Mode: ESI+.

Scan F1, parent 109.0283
53.0393: 14 C4H5+ (loss of C2O2); 67.0547: 12; 72.9374: 3; 79.0546: 3; 81.0338: 100 C5H5O+ (loss of CO); 81.0701: 6; 82.0370: 3; 82.0654: 2;
109.0284: 48 precursor
Result: The ion is C6H5O2+. It comes off at 1.9 min.
Possible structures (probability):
1,4-benzoquinone, O=C1C=CC(=O)C=C1 as [M+H]+ (0.27)
5-Hydroxymethyl-2-furancarboxaldehyde, O=Cc1ccc(CO)o1 as [M+H-H2O]+ (0.10)
1,2-Benzoquinone, O=C1C=CC=CC1=O as [M+H]+ (0.06)
other (0.57)

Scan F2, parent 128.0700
55.0549: 14 C4H7+ (loss of C2H3NO2); 68.9976: 60 C3HO2+ (loss of C3H9N); 69.0341: 6 C4H5O+ (loss of C2H5NO); 69.0704: 6 C5H9+ (loss of CHNO2); 70.0374: 4; 71.0495: 3; 82.0371: 4; 82.0655: 100 C5H8N+ (loss of CH2O2);
83.0495: 10 C5H7O+ (loss of CH3NO); 83.0687: 3; 83.0860: 6; 85.0287: 3; 87.0078: 3; 100.0758: 3; 110.0317: 6; 110.0600: 3;
111.0804: 3; 128.0704: 80 precursor
Result: C6H10NO2+; most likely C6H9NO2 as [M+H]+. No structure assigned. It comes off at 1.9 min.

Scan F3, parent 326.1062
55.0186: 13 C3H3O+; 69.0340: 9 C4H5O+; 74.0241: 14; 83.0131: 5 C4H3O2+; 85.0287: 61 C4H5O2+; 86.0969: 5; 88.0397: 19; 97.0284: 11 C5H5O2+;
98.9843: 25; 99.0445: 2; 109.0285: 5 C6H5O2+; 116.0343: 15; 127.0389: 13 C6H7O3+; 129.0180: 50 C5H5O4+; 132.1019: 4; 134.0444: 41;
145.0494: 4 C6H9O4+; 147.0283: 100 C5H7O5+
Result: The ion is C11H20NO10+. It comes off at 2.0 min.

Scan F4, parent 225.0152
60.0815: 17; 69.0341: 8 C4H5O+; 81.0339: 9 C5H5O+; 85.0288: 16 C4H5O2+; 95.0493: 6 C6H7O+; 97.0286: 23 C5H5O2+; 98.9843: 100 H4O4P+; 102.0551: 22;
103.0391: 32 C4H7O3+; 109.0285: 17 C6H5O2+; 115.0389: 6 C5H7O3+; 123.0440: 8; 124.0391: 43; 127.0388: 32 C6H7O3+ (loss of H3PO4); 147.0437: 6; 149.0229: 15;
150.0263: 30; 165.0544: 15
Result: The ion is C6H10O7P+. It comes off at 2.0 min.
Possible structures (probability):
Glucose 6-phosphate, O=P(O)(O)OCC1OC(O)C(O)C(O)C1O as [M+H-2H2O]+ (0.07)
O=C1C=CC(C(O)COP(=O)(O)O)O1 as [M+H]+ (0.04)
other (0.89)

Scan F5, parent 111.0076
55.0185: 8 C3H3O+ (loss of C2O2); 55.0549: 12; 65.0391: 4; 67.0547: 4; 68.9976: 100 C3HO2+ (loss of C2H2O); 69.0340: 3; 69.0704: 20; 82.0531: 3;
83.0495: 30; 91.0544: 4; 93.0701: 7; 95.0493: 3; 111.0077: 8 precursor
Result: The ion is C5H3O3+. May be an in-source fragment. It comes off at 2.1 min.

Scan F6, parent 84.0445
55.0185: 23 C3H3O+ (loss of CH3N); 56.0502: 15 C3H6N+ (loss of CO); 57.0342: 49 C3H5O+ (loss of HCN); 67.0172: 1; 67.0547: 6; 84.0448: 100 precursor
Result: The ion is C4H6NO+. May be an in-source fragment. It comes off at 2.1 min.

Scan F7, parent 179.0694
57.0341: 10 C3H5O+; 61.0289: 7 C2H5O2+; 69.0340: 38 C4H5O+; 73.0289: 18 C3H5O2+; 85.0287: 100 C4H5O2+ (loss of C6H6O); 87.0443: 7 C4H7O2+ (loss of C6H4O); 89.0599: 11; 97.0285: 28 C5H5O2+ (loss of C5H6O);
99.0442: 11 C5H7O2+ (loss of C5H4O); 103.0392: 6 C4H7O3+ (loss of C6H4); 105.0335: 30 C7H5O+ (loss of C3H6O2); 109.0285: 6 C6H5O2+ (loss of C4H6O); 115.0389: 16 C5H7O3+ (loss of C5H4); 127.0388: 46 C6H7O3+ (loss of C4H4); 145.0491: 15; 150.0263: 20;
151.0280: 7; 179.0693: 16 precursor
Result: Level 4: C10H11O3+. It comes off at 2.1 min.

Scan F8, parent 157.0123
68.9976: 62 C3HO2+ (loss of C3H4O3); 69.0705: 6; 70.0656: 3; 83.0495: 3; 93.0701: 5; 97.0651: 7; 98.0607: 3; 110.0711: 4;
111.0077: 72 C5H3O3+ (loss of CH2O2); 111.0441: 5; 111.0806: 4; 129.0180: 5 C5H5O4+ (loss of CO); 139.0022: 100; 139.0498: 5; 139.0748: 4; 139.1111: 4;
140.0057: 5; 157.0128: 5 precursor
Result: The ion is C6H5O5+. May be an in-source fragment. It comes off at 2.1 min.

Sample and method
Listed for the study as a whole: Bacteria, Fungi
Instrument: Q Exactive Plus
Preparation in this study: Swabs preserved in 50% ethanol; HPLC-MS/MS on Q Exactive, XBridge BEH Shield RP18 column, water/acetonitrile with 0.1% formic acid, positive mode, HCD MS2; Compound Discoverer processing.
Material: building material coupon swab
Setting: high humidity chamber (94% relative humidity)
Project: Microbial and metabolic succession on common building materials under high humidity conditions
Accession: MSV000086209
